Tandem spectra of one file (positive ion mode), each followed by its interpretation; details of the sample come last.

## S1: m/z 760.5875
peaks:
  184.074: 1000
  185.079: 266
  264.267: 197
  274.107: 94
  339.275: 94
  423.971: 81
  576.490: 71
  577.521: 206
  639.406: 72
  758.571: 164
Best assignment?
phosphatidylcholine; PC 34:1; C42H82NO8P; [M+H]+. It comes off at 392 s.
Peak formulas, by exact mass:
577.521 C37H69O4+
274.107 C15H16NO4+
264.267 C18H34N+

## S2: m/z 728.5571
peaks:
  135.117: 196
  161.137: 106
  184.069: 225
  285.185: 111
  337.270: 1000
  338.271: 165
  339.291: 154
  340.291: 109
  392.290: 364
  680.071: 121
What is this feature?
Ion formula C41H79NO7P+; adduct and structure open. Estimated probability 0.96. It comes off at 393 s.
Peak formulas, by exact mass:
392.290 C20H43NO4P+
337.270 C21H37O3+
285.185 C19H25O2+
135.117 C10H15+

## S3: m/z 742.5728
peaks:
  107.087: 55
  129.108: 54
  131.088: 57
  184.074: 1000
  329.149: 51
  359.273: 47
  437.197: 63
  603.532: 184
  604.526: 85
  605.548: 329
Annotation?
Level 3: PC O-34:3 | C42H80NO7P | [M+H]+. It comes off at 397 s.
Peak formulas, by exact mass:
605.548 C39H73O4+
604.526 C38H70NO4+
603.532 C39H71O4+
329.149 C16H26O5P+

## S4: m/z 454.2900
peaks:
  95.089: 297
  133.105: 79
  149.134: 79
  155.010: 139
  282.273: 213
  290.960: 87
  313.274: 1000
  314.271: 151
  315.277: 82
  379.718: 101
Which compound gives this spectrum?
LPE 16:0, C21H44NO7P, [M+H]+; lysophosphatidylethanolamine by its class-specific fragments. It comes off at 400 s.
Peak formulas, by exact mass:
313.274 C19H37O3+
155.010 C3H8O5P+

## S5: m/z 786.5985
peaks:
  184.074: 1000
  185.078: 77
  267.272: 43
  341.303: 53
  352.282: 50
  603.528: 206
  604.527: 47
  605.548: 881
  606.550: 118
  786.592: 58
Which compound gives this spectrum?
PC 36:2, C44H84NO8P, [M+H]+; phosphatidylcholine by its class-specific fragments. It comes off at 407 s.
Peak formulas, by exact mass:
786.592 C44H85NO8P+ precursor
605.548 C39H73O4+
604.527 C38H70NO4+
352.282 C21H38NO3+
341.303 C21H41O3+

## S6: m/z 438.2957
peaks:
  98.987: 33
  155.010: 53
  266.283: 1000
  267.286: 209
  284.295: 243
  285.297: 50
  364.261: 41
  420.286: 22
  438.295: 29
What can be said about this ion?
C21H44NO6P, seen as [M+H]+: LPE O-16:1. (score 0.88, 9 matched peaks). It comes off at 411 s.
Peak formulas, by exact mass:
438.295 C21H45NO6P+ precursor
420.286 C21H43NO5P+
364.261 C18H39NO4P+
284.295 C18H38NO+
266.283 C18H36N+
155.010 C3H8O5P+

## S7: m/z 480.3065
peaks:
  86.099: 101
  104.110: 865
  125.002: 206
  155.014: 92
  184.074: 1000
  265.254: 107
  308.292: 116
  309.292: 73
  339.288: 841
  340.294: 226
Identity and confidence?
Ion formula C23H47NO7P+; adduct and structure open. Class: Glycerophospholipids. Estimated probability 1.00. It comes off at 411 s.
Peak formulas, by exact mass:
339.288 C21H39O3+
308.292 C20H38NO+
265.254 C18H33O+

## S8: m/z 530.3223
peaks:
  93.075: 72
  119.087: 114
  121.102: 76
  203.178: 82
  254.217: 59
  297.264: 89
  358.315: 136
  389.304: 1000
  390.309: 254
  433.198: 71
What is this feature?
Fragments are those of a lysophosphatidylethanolamine. Mass fits LPE 22:4, C27H48NO7P, as [M+H]+. It comes off at 411 s.
Peak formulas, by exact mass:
389.304 C25H41O3+
203.178 C15H23+
121.102 C9H13+

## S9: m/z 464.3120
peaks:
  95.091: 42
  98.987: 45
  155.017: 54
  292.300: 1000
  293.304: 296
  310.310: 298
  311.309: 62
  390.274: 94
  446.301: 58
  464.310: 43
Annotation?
C23H47NO6P+; most likely C23H46NO6P as [M+H]+. No structure assigned. Class: Glycerophospholipids. Estimated probability 0.95. It comes off at 421 s.
Candidates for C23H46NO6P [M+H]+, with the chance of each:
CCCCCC=CCC=CCCCCCCCCNCCOP(=O)(O)OCC(O)CO (in silico) (14%)
not listed (86%)
Peak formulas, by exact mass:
464.310 C23H47NO6P+ precursor
446.301 C23H45NO5P+
390.274 C20H41NO4P+
310.310 C20H40NO+
292.300 C20H38N+

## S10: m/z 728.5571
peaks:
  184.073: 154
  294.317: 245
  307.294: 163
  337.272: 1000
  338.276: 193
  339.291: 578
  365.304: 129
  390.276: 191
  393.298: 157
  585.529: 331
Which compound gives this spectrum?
Ion formula C41H79NO7P+; adduct and structure open. Estimated probability 0.99. It comes off at 423 s.
Peak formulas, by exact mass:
393.298 C24H41O4+
365.304 C23H41O3+
337.272 C21H37O3+
294.317 C20H40N+

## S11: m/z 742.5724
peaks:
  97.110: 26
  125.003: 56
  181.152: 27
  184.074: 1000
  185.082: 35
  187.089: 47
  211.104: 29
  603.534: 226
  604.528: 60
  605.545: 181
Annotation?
ether phosphatidylcholine; PC O-34:3; C42H80NO7P; [M+H]+. Sum composition; the individual chains are not resolved. It comes off at 423 s.
Peak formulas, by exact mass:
604.528 C38H70NO4+
603.534 C39H71O4+

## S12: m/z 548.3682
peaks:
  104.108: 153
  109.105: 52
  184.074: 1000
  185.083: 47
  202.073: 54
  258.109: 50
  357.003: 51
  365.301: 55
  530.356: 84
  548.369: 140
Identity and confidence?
Level 3: C28H54NO7P | [M+H]+ | LPC 20:2 or isomer. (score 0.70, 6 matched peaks). It comes off at 423 s.
Peak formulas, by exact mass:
548.369 C28H55NO7P+ precursor
530.356 C28H53NO6P+
365.301 C23H41O3+
258.109 C8H21NO6P+

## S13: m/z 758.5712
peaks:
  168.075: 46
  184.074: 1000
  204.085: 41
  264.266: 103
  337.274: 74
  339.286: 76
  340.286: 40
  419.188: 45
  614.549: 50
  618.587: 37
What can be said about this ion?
[M+H]+ of PC 34:2, C42H80NO8P (rule-based lipid annotation). Only the total of carbons and double bonds is known. It comes off at 427 s.
Peak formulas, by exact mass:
614.549 C40H72NO3+
339.286 C21H39O3+
337.274 C21H37O3+
264.266 C18H34N+
204.085 C8H14NO5+

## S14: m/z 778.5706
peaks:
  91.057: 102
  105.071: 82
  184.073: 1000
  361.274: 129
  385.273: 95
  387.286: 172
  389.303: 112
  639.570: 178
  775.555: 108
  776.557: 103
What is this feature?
Tentative composition C45H81NO7P+. Estimated probability 0.75. It comes off at 430 s.
Peak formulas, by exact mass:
639.570 C43H75O3+
389.303 C25H41O3+
387.286 C25H39O3+
361.274 C23H37O3+

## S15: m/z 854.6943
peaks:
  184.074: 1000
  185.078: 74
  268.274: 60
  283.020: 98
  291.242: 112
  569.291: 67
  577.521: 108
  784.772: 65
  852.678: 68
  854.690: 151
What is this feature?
Lipid: PC O-42:3 (C50H96NO7P, [M+H]+). It comes off at 431 s.
Peak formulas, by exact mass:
854.690 C50H97NO7P+ precursor
577.521 C37H69O4+

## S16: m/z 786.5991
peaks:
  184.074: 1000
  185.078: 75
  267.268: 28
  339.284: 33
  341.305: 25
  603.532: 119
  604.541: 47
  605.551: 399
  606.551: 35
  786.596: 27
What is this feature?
PC 36:2, C44H84NO8P, [M+H]+; phosphatidylcholine by its class-specific fragments. It comes off at 438 s.
Peak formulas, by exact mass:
786.596 C44H85NO8P+ precursor
605.551 C39H73O4+
603.532 C39H71O4+

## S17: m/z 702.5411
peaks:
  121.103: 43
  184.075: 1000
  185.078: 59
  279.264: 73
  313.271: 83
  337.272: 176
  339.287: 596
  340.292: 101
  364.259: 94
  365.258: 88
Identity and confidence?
Ion formula C39H77NO7P+; adduct and structure open. Estimated probability 0.96. It comes off at 441 s.
Peak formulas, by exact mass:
364.259 C18H39NO4P+
339.287 C21H39O3+
337.272 C21H37O3+
313.271 C19H37O3+

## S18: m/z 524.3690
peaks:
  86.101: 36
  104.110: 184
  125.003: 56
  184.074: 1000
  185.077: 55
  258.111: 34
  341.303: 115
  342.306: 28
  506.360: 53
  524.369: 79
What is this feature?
Ion formula C26H55NO7P+; adduct and structure open. Class: Glycerophospholipids. Estimated probability 1.00. It comes off at 443 s.
Peak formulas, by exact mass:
524.369 C26H55NO7P+ precursor
506.360 C26H53NO6P+
341.303 C21H41O3+

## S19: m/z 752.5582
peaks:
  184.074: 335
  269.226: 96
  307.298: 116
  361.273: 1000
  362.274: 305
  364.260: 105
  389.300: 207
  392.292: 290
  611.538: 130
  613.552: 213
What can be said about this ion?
Ion formula C43H79NO7P+; adduct and structure open. Estimated probability 0.99. It comes off at 450 s.
Peak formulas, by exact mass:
613.552 C41H73O3+
611.538 C41H71O3+
361.273 C23H37O3+
307.298 C21H39O+
269.226 C20H29+

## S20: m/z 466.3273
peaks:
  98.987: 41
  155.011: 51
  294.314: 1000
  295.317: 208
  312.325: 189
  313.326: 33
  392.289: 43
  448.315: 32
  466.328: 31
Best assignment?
C23H49NO6P+; most likely C23H48NO6P as [M+H]+. No structure assigned. Estimated probability 0.98. It comes off at 453 s.
Candidates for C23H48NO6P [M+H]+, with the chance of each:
CCCCCCCCC=CCCCCCCCCNCCOP(=O)(O)OCC(O)CO (in silico) (9%)
not listed (91%)
Peak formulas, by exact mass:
466.328 C23H49NO6P+ precursor
392.289 C20H43NO4P+
312.325 C20H42NO+
294.314 C20H40N+

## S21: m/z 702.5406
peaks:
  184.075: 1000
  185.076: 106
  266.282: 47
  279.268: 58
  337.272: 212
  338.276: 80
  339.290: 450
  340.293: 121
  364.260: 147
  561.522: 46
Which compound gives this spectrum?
Ion formula C39H77NO7P+; adduct and structure open. Estimated probability 0.96. It comes off at 471 s.
Peak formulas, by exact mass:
561.522 C37H69O3+
339.290 C21H39O3+
337.272 C21H37O3+
279.268 C19H35O+
266.282 C18H36N+

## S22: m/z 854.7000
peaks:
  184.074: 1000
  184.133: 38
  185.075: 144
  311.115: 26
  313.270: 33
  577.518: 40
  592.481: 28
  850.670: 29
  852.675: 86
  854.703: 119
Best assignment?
ether phosphatidylcholine; PC O-42:3; C50H96NO7P; [M+H]+. It comes off at 476 s.

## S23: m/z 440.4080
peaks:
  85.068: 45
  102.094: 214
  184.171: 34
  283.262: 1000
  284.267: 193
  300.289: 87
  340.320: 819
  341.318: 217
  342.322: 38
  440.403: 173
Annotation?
C27H54NO3+; most likely C27H53NO3 as [M+H]+. No structure assigned. Estimated probability 0.93. It comes off at 480 s.
Candidates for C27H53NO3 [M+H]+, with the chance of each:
CCCCCCCCCCCCCCCC(=O)OCCN1C(C)(C)CC(O)CC1(C)C (in silico) (20%)
not listed (80%)
Peak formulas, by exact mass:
341.318 C25H41+
340.320 C21H42NO2+
300.289 C18H38NO2+
283.262 C18H35O2+

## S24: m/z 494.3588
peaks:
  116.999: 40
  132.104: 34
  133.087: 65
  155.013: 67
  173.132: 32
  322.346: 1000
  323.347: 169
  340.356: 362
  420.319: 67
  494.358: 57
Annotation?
[M+H]+ of C25H52NO6P. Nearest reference: LPE O-20:1; the fit is partial. The chain is known only by its carbons and double bonds. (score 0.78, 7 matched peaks). It comes off at 499 s.
Peak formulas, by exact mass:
494.358 C25H53NO6P+ precursor
420.319 C22H47NO4P+
340.356 C22H46NO+
322.346 C22H44N+

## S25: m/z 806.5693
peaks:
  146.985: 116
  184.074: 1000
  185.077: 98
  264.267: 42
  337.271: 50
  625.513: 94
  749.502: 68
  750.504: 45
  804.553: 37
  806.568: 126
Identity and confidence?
C46H81NO8P+; most likely C46H80NO8P as [M+H]+. No structure assigned. Estimated probability 0.91. It comes off at 507 s.
Peak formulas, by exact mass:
806.568 C46H81NO8P+ precursor
750.504 C42H73NO8P+
337.271 C21H37O3+
264.267 C18H34N+
146.985 C4H4O4P+

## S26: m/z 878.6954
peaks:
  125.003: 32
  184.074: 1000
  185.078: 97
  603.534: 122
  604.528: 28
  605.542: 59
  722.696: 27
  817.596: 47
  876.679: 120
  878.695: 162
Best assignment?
ether phosphatidylcholine; PC O-44:5; C52H96NO7P; [M+H]+. It comes off at 514 s.
Peak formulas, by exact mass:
878.695 C52H97NO7P+ precursor
603.534 C39H71O4+

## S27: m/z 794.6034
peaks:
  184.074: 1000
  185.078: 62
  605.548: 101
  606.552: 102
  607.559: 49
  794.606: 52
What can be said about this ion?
[M+H]+ of PC O-38:5, C46H84NO7P (rule-based lipid annotation). It comes off at 516 s.
Peak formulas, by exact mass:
794.606 C46H85NO7P+ precursor
606.552 C35H77NO4P+
605.548 C39H73O4+

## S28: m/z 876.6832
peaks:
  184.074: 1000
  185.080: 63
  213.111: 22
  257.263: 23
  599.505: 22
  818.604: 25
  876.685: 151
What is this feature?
Lipid: PC O-44:6 (C52H94NO7P, [M+H]+). It comes off at 529 s.

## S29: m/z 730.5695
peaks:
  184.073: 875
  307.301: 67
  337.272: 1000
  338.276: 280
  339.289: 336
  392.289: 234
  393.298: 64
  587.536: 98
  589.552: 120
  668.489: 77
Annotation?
Ion formula C41H81NO7P+; adduct and structure open. Estimated probability 1.00. It comes off at 538 s.
Peak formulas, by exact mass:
589.552 C39H73O3+
587.536 C39H71O3+
393.298 C24H41O4+
392.289 C20H43NO4P+
339.289 C21H39O3+
337.272 C21H37O3+
307.301 C21H39O+

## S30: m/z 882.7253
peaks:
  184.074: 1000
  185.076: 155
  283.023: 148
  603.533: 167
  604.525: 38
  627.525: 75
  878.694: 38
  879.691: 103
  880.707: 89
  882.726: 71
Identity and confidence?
Lipid: PC O-44:3 (C52H100NO7P, [M+H]+). Sum composition; the individual chains are not resolved. It comes off at 546 s.
Peak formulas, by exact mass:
882.726 C52H101NO7P+ precursor
603.533 C39H71O4+

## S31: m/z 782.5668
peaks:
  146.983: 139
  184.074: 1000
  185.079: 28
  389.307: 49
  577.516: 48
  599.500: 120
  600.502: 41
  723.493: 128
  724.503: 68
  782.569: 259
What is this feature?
Ion formula C42H82NNaO8P+; adduct and structure open. Estimated probability 0.97. It comes off at 575 s.
Peak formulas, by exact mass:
782.569 C42H82NNaO8P+ precursor
723.493 C39H73NaO8P+
146.983 C4H4O4P+

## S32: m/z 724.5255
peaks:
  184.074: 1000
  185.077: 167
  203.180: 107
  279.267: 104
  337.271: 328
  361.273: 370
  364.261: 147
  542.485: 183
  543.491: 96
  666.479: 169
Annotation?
Ion formula C41H75NO7P+; adduct and structure open. Estimated probability 0.99. It comes off at 576 s.
Peak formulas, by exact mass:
666.479 C38H69NO6P+
361.273 C23H37O3+
337.271 C21H37O3+
279.267 C19H35O+
203.180 C15H23+

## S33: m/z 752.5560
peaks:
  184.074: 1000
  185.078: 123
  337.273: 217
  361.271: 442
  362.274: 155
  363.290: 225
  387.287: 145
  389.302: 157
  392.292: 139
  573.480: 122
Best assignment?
Ion formula C41H80NNaO7P+; adduct and structure open. Another ion of the same compound would help confirm this. Estimated probability 0.97. It comes off at 577 s.
Peak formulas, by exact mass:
363.290 C23H39O3+

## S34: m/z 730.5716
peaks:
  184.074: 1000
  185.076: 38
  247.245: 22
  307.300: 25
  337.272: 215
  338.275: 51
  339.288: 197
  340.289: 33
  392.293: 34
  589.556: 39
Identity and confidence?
Ion formula C41H81NO7P+; adduct and structure open. Estimated probability 1.00. It comes off at 577 s.
Peak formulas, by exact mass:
339.288 C21H39O3+
337.272 C21H37O3+

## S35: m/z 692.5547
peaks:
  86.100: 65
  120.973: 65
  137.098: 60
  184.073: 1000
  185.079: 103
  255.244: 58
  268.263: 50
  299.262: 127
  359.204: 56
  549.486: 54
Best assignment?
Lipid: PC O-30:0 (C38H78NO7P, [M+H]+). It comes off at 584 s.
Peak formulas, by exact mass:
549.486 C35H65O4+
268.263 C17H34NO+
185.079 C9H13O4+

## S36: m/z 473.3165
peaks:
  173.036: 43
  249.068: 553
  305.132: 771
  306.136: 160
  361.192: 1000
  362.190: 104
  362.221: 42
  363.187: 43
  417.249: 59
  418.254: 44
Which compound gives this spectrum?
C29H46O3P+; most likely C29H45O3P as [M+H]+. No structure assigned. Estimated probability 0.93. It comes off at 586 s.
Candidates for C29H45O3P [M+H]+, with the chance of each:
CC(C)(C)c1ccc(OP(C)(=O)Oc2ccc(C(C)(C)C)cc2C(C)(C)C)c(C(C)(C)C)c1 (25%)
bis(2,4-ditert-butylphenyl) methyl phosphite, COP(Oc1ccc(C(C)(C)C)cc1C(C)(C)C)Oc1ccc(C(C)(C)C)cc1C(C)(C)C (14%)
Cc1cc(C(C)(C)C)c(OP(O)Oc2ccc(C(C)(C)C)cc2C(C)(C)C)c(C(C)(C)C)c1 (11%)
not listed (50%)
Peak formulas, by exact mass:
361.192 C21H30O3P+
305.132 C17H22O3P+
173.036 C7H10O3P+

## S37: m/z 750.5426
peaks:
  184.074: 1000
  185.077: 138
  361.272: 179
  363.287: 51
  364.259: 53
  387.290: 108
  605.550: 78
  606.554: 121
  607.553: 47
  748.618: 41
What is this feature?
Ion formula C43H77NO7P+; adduct and structure open. Estimated probability 0.96. It comes off at 589 s.
Peak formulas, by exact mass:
606.554 C42H72NO+
605.550 C39H73O4+
387.290 C25H39O3+
364.259 C18H39NO4P+
363.287 C23H39O3+
361.272 C23H37O3+

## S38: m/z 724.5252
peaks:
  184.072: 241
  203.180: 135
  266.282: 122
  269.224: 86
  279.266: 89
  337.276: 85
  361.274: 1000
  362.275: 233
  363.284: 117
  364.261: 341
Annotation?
Ion formula C41H75NO7P+; adduct and structure open. Class: Glycerophospholipids. Estimated probability 1.00. It comes off at 609 s.
Peak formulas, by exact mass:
361.274 C23H37O3+
279.266 C19H35O+
269.224 C20H29+
266.282 C18H36N+
203.180 C15H23+

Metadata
Species: Homo sapiens
Mass spectrometer: maXis
Method: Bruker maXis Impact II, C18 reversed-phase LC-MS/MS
Clinical group: cystic fibrosis
Extract: ethyl acetate and methanol
Material: sputum
Study: Longitudinal CF Sputum Samples
MassIVE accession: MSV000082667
